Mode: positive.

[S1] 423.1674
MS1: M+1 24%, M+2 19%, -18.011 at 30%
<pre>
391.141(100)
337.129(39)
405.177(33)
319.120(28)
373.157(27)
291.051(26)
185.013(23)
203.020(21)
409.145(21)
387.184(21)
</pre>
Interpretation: Unknown. Retention 12.8 min. Collision energy 32.

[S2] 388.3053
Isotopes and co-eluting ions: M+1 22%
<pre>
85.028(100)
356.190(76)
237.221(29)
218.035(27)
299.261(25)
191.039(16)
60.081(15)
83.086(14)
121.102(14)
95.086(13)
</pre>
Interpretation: acylcarnitine; CAR 14:0;O; C21H41NO5; [M+H]+. The places of the oxygens and of any double bond are not determined. Retention 12.9 min. Collision energy 32.
Annotated peaks: 60.081: C3H10N+; 83.086: C6H11+; 85.028: C4H5O2+; 95.086: C7H11+; 121.102: C9H13+; 237.221: C16H29O+; 299.261: C21H33N+•

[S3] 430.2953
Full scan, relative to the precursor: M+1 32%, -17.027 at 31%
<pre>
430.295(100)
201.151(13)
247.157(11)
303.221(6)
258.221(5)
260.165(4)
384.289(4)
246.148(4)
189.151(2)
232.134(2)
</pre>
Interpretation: Ion formula C26H40NO4+; adduct and structure open. Retention 12.9 min. Collision energy 32.
Annotated peaks: 189.151: C13H19N+•; 201.151: C14H19N+•; 232.134: C14H18NO2+; 247.157: C15H21NO2+•; 260.165: C16H22NO2+; 384.289: C25H38NO2+ (CH2O2 lost); 430.295: C26H40NO4+ precursor

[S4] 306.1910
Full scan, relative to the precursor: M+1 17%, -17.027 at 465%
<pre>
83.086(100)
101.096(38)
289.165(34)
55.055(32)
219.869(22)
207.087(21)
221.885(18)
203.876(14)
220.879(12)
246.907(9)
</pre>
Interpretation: Likely formula C14H24O6 ([M+NH4]+, ion C14H28NO6+). Retention 12.9 min. Collision energy 32.
Annotated peaks: 55.055: C4H7+; 83.086: C6H11+; 101.096: C6H13O+; 207.087: C8H15O6+ (C6H13N lost); 289.165: C14H25O6+ (NH3 lost)
Candidates for C14H24O6 [M+NH4]+, with the chance of each: 1,3,10,12-tetraoxacyclooctadecane-2,11-dione, O=C1OCCCCCCOC(=O)OCCCCCCO1 (49%); 6,14-dimethyl-1,3,9,11-tetraoxacyclohexadecane-2,10-dione, CC1CCOC(=O)OCCC(C)CCOC(=O)OCC1 (7%); other (44%)

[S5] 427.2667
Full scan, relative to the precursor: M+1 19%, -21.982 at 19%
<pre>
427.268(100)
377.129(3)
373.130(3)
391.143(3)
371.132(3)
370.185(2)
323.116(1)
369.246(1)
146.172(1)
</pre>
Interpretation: Unknown. Retention 12.9 min. Collision energy 32.

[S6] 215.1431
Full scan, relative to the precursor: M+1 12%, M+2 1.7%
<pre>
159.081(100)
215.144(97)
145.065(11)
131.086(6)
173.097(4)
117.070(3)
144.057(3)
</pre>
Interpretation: Ion formula C15H19O+; adduct and structure open. Possibly formed in the source. Retention 12.9 min. Collision energy 32.
Annotated peaks: 131.086: C10H11+ (C5H8O lost); 145.065: C10H9O+ (C5H10 lost); 159.081: C11H11O+ (C4H8 lost); 173.097: C12H13O+ (C3H6 lost); 215.144: C15H19O+ precursor

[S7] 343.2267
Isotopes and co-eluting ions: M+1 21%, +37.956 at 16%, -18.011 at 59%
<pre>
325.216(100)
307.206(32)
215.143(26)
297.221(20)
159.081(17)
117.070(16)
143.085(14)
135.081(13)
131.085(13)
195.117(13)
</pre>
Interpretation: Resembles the [M+H]+ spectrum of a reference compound (CCCCC=CC=CC1=C(C=CCCCCC(=O)O)CCC1=O, m/z 317.2111); the precursor differs by +C2H2. 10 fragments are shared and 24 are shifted. Likely C22H30O3, observed as [M+H]+. Suggests C2H2 more (two carbons and a double bond). Treat the relationship as a lead only. Retention 12.9 min. Collision energy 32.
Annotated peaks: 117.070: C9H9+; 131.085: C10H11+; 135.081: C9H11O+; 143.085: C11H11+; 159.081: C11H11O+; 195.117: C15H15+; 215.143: C15H19O+; 297.221: C21H29O+ (CH2O2 lost); 307.206: C22H27O+ (2 H2O lost); 325.216: C22H29O2+ (H2O lost)

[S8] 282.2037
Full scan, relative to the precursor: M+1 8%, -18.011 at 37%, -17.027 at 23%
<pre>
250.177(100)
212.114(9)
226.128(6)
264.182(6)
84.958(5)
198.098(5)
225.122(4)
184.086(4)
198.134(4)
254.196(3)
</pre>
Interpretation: Unknown. Retention 12.9 min. Collision energy 32.

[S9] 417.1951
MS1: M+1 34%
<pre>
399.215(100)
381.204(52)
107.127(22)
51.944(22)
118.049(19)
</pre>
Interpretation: Unassigned. Retention 13.0 min. Collision energy 32.

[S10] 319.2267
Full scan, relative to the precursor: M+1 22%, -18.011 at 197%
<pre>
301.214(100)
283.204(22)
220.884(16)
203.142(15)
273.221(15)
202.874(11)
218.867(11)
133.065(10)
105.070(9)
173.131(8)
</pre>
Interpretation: Not annotated. Retention 13.0 min. Collision energy 32.

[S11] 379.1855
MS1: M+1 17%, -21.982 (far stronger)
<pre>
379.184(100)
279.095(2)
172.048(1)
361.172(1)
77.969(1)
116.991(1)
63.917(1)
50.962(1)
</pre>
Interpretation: Unknown. Retention 13.0 min. Collision energy 32.

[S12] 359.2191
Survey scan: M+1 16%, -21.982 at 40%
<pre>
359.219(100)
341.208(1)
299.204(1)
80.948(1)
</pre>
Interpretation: Ion formula C20H32NaO4+; adduct and structure open. Retention 13.1 min. Collision energy 32.
Annotated peaks: 341.208: C20H30NaO3+ (H2O lost); 359.219: C20H32NaO4+ precursor

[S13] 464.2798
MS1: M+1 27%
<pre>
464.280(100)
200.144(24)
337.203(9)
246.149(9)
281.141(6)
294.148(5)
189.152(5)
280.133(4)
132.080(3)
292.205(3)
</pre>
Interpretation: Likely formula C29H37NO4 ([M+H]+, ion C29H38NO4+). Retention 13.1 min. Collision energy 32.
Annotated peaks: 132.080: C9H10N+; 189.152: C13H19N+•; 200.144: C14H18N+; 246.149: C15H20NO2+; 280.133: C18H18NO2+; 281.141: C18H19NO2+•; 294.148: C19H20NO2+; 337.203: C22H27NO2+•; 464.280: C29H38NO4+ precursor

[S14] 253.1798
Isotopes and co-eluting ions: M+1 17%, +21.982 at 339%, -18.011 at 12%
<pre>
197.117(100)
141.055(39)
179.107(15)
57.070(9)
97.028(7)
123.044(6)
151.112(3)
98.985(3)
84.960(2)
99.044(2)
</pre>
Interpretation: Likely formula C15H24O3 ([M+H]+, ion C15H25O3+). Retention 13.1 min. Collision energy 32.
Annotated peaks: 57.070: C4H9+; 97.028: C5H5O2+; 123.044: C7H7O2+; 141.055: C7H9O3+; 179.107: C11H15O2+ (C4H10O lost); 197.117: C11H17O3+ (C4H8 lost)
Candidates for C15H24O3 [M+H]+, with the chance of each: 5,7-ditert-butyl-8-oxabicyclo[3.2.1]octane-3,6-dione, CC(C)(C)C1C(=O)C2(C(C)(C)C)CC(=O)CC1O2 (9%); CC(C)(C)CC(=O)C=CC=CC(=O)OC(C)(C)C (in silico) (4%); other (87%)

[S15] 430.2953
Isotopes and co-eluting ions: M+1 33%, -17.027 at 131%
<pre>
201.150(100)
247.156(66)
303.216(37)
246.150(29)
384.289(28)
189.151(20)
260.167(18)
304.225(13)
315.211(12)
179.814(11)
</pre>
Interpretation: Not annotated. Retention 13.1 min. Collision energy 32.

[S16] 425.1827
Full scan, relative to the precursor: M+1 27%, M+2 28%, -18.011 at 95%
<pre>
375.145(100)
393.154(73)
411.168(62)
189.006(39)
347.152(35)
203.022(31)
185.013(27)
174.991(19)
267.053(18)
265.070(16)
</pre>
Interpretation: Not annotated. Retention 13.1 min. Collision energy 32.

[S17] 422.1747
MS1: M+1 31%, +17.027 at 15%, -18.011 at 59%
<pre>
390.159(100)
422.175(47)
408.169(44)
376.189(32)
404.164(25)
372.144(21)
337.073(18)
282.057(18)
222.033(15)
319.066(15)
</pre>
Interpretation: Unassigned. Retention 13.1 min. Collision energy 32.

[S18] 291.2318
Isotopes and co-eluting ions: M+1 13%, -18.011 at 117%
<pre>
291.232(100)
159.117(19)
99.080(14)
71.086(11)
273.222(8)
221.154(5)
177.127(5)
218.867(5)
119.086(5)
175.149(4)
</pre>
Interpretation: Ion formula C19H31O2+; adduct and structure open. Retention 13.1 min. Collision energy 32.
Annotated peaks: 71.086: C5H11+; 99.080: C6H11O+; 119.086: C9H11+; 159.117: C12H15+; 175.149: C13H19+; 177.127: C12H17O+; 221.154: C14H21O2+ (C5H10 lost); 273.222: C19H29O+ (H2O lost); 291.232: C19H31O2+ precursor

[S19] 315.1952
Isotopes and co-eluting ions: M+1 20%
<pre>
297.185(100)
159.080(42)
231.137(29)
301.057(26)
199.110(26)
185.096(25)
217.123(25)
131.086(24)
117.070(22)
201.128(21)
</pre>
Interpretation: Unassigned. Retention 13.1 min. Collision energy 32.

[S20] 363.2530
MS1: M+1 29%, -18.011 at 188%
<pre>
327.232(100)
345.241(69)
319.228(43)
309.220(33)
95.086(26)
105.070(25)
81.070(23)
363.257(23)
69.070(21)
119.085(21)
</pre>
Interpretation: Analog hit: Prostaglandin E2 | CCCCCC(O)C=CC1C(O)CC(=O)C1CC=CCCCC(=O)O | [M+H-H2O]+ | delta +28.0313 | +C2H4. (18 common, 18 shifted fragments) Ion formula C22H35O4+. The link is tentative. Retention 13.2 min. Collision energy 32.
Annotated peaks: 69.070: C5H9+; 81.070: C6H9+; 95.086: C7H11+; 105.070: C8H9+; 119.085: C9H11+; 319.228: C20H31O3+ (C2H4O lost); 327.232: C22H31O2+ (2 H2O lost); 345.241: C22H33O3+ (H2O lost); 363.257: C22H35O4+ precursor

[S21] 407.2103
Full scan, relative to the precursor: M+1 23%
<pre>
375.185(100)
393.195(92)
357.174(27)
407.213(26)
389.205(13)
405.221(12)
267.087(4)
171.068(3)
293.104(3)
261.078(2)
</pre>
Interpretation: No annotation. Retention 13.2 min. Collision energy 32.

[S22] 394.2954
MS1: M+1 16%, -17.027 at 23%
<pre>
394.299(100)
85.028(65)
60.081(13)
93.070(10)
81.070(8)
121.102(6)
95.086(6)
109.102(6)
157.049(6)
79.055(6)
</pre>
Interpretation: Tentative: CAR 16:3 (C23H40NO4, [M]+). Double-bond position and branching are not determined. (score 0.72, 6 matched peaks). Retention 13.2 min. Collision energy 32.
Annotated peaks: 79.055: C6H7+; 85.028: C4H5O2+; 93.070: C7H9+; 95.086: C7H11+; 121.102: C9H13+; 394.299: C23H40NO4+ precursor

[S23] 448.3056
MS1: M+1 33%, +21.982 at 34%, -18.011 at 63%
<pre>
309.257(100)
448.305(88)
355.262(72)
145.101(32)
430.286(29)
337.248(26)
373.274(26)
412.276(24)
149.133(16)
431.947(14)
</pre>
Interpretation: Ion formula C26H42NO5+; adduct and structure open. Class: Steroids and steroid derivatives. Retention 13.2 min. Collision energy 32.
Annotated peaks: 145.101: C11H13+; 149.133: C11H17+; 309.257: C23H33+; 355.262: C24H35O2+ (C2H7NO3 lost); 373.274: C24H37O3+ (C2H5NO2 lost); 448.305: C26H42NO5+ precursor

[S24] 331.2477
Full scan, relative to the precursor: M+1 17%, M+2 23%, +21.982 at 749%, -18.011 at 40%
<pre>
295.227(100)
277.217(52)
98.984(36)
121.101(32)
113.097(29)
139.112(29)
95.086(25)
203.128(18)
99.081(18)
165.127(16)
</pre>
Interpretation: Likely formula C18H34O5 ([M+H]+, ion C18H35O5+). Retention 13.3 min. Collision energy 32.
Annotated peaks: 95.086: C7H11+; 99.081: C6H11O+; 113.097: C7H13O+; 121.101: C9H13+; 139.112: C9H15O+; 165.127: C11H17O+; 203.128: C10H19O4+; 277.217: C18H29O2+ (3 H2O lost); 295.227: C18H31O3+ (2 H2O lost)

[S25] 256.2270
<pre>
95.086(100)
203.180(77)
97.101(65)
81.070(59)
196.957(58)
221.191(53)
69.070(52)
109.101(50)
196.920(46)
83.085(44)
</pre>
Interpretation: Ion formula C15H30NO2+; adduct and structure open. Retention 13.3 min. Collision energy 32.
Annotated peaks: 69.070: C5H9+; 81.070: C6H9+; 83.085: C6H11+; 95.086: C7H11+; 97.101: C7H13+; 109.101: C8H13+; 203.180: C15H23+ (2 H2O + NH3 lost); 221.191: C15H25O+ (H2O + NH3 lost)

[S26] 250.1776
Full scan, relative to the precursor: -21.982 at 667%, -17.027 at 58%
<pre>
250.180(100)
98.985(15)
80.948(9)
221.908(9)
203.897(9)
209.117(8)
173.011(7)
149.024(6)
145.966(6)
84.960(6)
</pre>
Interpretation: Not annotated. Retention 13.3 min. Collision energy 32.

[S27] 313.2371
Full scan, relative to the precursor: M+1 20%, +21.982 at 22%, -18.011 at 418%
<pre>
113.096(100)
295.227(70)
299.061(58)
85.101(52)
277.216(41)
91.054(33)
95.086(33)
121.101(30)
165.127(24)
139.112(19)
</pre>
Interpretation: Ion formula C18H33O4+; adduct and structure open. Retention 13.3 min. Collision energy 32.
Annotated peaks: 85.101: C6H13+; 91.054: C7H7+; 95.086: C7H11+; 113.096: C7H13O+; 121.101: C9H13+; 139.112: C9H15O+; 165.127: C11H17O+; 277.216: C18H29O2+ (2 H2O lost); 295.227: C18H31O3+ (H2O lost)

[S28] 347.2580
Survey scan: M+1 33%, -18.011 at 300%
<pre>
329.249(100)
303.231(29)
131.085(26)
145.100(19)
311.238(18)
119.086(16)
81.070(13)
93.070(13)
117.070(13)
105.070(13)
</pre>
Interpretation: Not annotated. Retention 13.3 min. Collision energy 32.

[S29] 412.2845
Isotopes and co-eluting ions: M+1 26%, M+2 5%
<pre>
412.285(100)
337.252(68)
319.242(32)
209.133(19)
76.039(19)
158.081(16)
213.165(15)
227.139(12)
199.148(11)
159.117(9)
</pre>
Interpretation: Ion formula C26H38NO3+; adduct and structure open. Class: Steroids and steroid derivatives. Possibly formed in the source. Retention 13.4 min. Collision energy 32.
Annotated peaks: 76.039: C2H6NO2+; 158.081: C7H12NO3+; 159.117: C12H15+; 199.148: C15H19+; 209.133: C16H17+; 213.165: C16H21+; 319.242: C24H31+ (C2H7NO3 lost); 337.252: C24H33O+ (C2H5NO2 lost); 412.285: C26H38NO3+ precursor

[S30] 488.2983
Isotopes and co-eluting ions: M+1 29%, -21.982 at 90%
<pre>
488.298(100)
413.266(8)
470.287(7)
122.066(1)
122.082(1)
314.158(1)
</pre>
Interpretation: glycocholic acid, CC(CCC(=O)NCC(=O)O)C1CCC2C3C(O)CC4CC(O)CCC4(C)C3CC(O)C12C or a close isomer (C26H43NO6, [M+Na]+). Retention 13.4 min. Collision energy 32.
Annotated peaks: 314.158: C13H25NNaO6+; 413.266: C24H38NaO4+ (C2H5NO2 lost); 470.287: C26H41NNaO5+ (H2O lost); 488.298: C26H43NNaO6+ precursor
Candidates for C26H43NO6 [M+Na]+, with the chance of each: glycocholic acid, CC(CCC(=O)NCC(=O)O)C1CCC2C3C(O)CC4CC(O)CCC4(C)C3CC(O)C12C (36%); glycohyocholic acid, CC(CCC(=O)NCC(=O)O)C1CCC2C3C(O)C(O)C4CC(O)CCC4(C)C3CCC12C (8%); CC(CCC(=O)NCC(=O)O)C1CCC2C3CC(O)C4CC(O)CCC4(C)C3CC(O)C12C (7%); CC(CCC(=O)NCC(=O)O)C1CCC2C3(O)CCC4CC(O)CCC4(C)C3CC(O)C12C (5%); other (44%)

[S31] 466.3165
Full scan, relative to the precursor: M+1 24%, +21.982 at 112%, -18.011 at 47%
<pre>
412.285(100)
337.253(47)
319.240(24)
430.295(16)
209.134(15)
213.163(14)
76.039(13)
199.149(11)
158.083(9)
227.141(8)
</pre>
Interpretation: Putatively glycocholic acid (C26H43NO6, [M+H]+): CC(CCC(=O)NCC(=O)O)C1CCC2C3C(O)CC4CC(O)CCC4(C)C3CC(O)C12C A positional isomer or stereoisomer could give the same spectrum. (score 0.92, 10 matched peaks). Retention 13.4 min. Collision energy 32.
Annotated peaks: 76.039: C2H6NO2+; 199.149: C15H19+; 337.253: C24H33O+; 412.285: C26H38NO3+ (3 H2O lost); 430.295: C26H40NO4+ (2 H2O lost)

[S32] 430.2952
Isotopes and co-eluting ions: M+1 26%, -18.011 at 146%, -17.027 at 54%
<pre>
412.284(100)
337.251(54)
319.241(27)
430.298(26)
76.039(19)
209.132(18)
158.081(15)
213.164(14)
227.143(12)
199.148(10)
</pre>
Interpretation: Ion formula C26H40NO4+; adduct and structure open. Retention 13.4 min. Collision energy 32.
Annotated peaks: 76.039: C2H6NO2+; 158.081: C7H12NO3+; 199.148: C15H19+; 209.132: C16H17+; 213.164: C16H21+; 227.143: C16H19O+; 319.241: C24H31+; 412.284: C26H38NO3+ (H2O lost); 430.298: C26H40NO4+ precursor

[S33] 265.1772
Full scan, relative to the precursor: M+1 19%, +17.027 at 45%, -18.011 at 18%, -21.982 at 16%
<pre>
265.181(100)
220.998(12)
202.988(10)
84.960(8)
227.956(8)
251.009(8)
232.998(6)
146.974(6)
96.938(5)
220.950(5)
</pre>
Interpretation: Not annotated. Retention 13.4 min. Collision energy 32.

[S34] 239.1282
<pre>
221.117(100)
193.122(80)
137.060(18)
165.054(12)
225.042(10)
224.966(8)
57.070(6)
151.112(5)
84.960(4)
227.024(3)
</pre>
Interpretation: Likely formula C13H18O4 ([M+H]+, ion C13H19O4+). Retention 13.5 min. Collision energy 32.
Annotated peaks: 57.070: C4H9+; 137.060: C8H9O2+; 151.112: C10H15O+ (C3H4O3 lost); 165.054: C9H9O3+ (C4H10O lost); 193.122: C12H17O2+ (CH2O2 lost); 221.117: C13H17O3+ (H2O lost)

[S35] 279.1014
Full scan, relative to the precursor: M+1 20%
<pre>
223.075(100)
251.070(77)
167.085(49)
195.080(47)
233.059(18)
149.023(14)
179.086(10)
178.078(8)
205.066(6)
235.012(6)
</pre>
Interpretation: Ion formula C18H15O3+; adduct and structure open. Retention 13.5 min. Collision energy 32.
Annotated peaks: 149.023: C8H5O3+; 167.085: C13H11+; 179.086: C14H11+; 195.080: C14H11O+ (C4H4O2 lost); 223.075: C15H11O2+ (C3H4O lost); 233.059: C16H9O2+ (C2H6O lost); 251.070: C16H11O3+ (C2H4 lost)

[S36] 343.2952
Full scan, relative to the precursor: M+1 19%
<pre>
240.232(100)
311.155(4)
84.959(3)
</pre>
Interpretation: Ion formula C19H39N2O3+; adduct and structure open. Class: Carboxylic acids and derivatives. Retention 13.5 min. Collision energy 32.
Annotated peaks: 240.232: C15H30NO+

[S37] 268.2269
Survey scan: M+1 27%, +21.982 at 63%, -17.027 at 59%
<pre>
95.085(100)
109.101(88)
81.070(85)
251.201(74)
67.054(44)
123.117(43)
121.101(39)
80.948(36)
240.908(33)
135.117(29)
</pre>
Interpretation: Ion formula C16H30NO2+; adduct and structure open. Retention 13.5 min. Collision energy 32.
Annotated peaks: 67.054: C5H7+; 81.070: C6H9+; 95.085: C7H11+; 109.101: C8H13+; 121.101: C9H13+; 123.117: C9H15+; 135.117: C10H15+; 251.201: C16H27O2+ (NH3 lost)

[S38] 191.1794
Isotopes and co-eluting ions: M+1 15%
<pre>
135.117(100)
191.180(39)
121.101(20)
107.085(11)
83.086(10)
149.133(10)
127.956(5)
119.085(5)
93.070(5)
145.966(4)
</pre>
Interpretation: Ion formula C14H23+; adduct and structure open. Retention 13.5 min. Collision energy 32.
Annotated peaks: 83.086: C6H11+; 93.070: C7H9+ (C7H14 lost); 107.085: C8H11+ (C6H12 lost); 119.085: C9H11+ (C5H12 lost); 121.101: C9H13+ (C5H10 lost); 135.117: C10H15+ (C4H8 lost); 149.133: C11H17+ (C3H6 lost); 191.180: C14H23+ precursor

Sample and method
Organism: Homo sapiens
Mass spectrometer: Thermo Q Exactive HF-X Orbitrap
This injection: birth outcome: Not-live birth; clinical group: normal semen quality; material: seminal plasma; seminal quality: NSQ; chromatography: Reversed phase; Acquity UPLC HSS T3 C18 (100 x 2.1mm, 1.8um)
Data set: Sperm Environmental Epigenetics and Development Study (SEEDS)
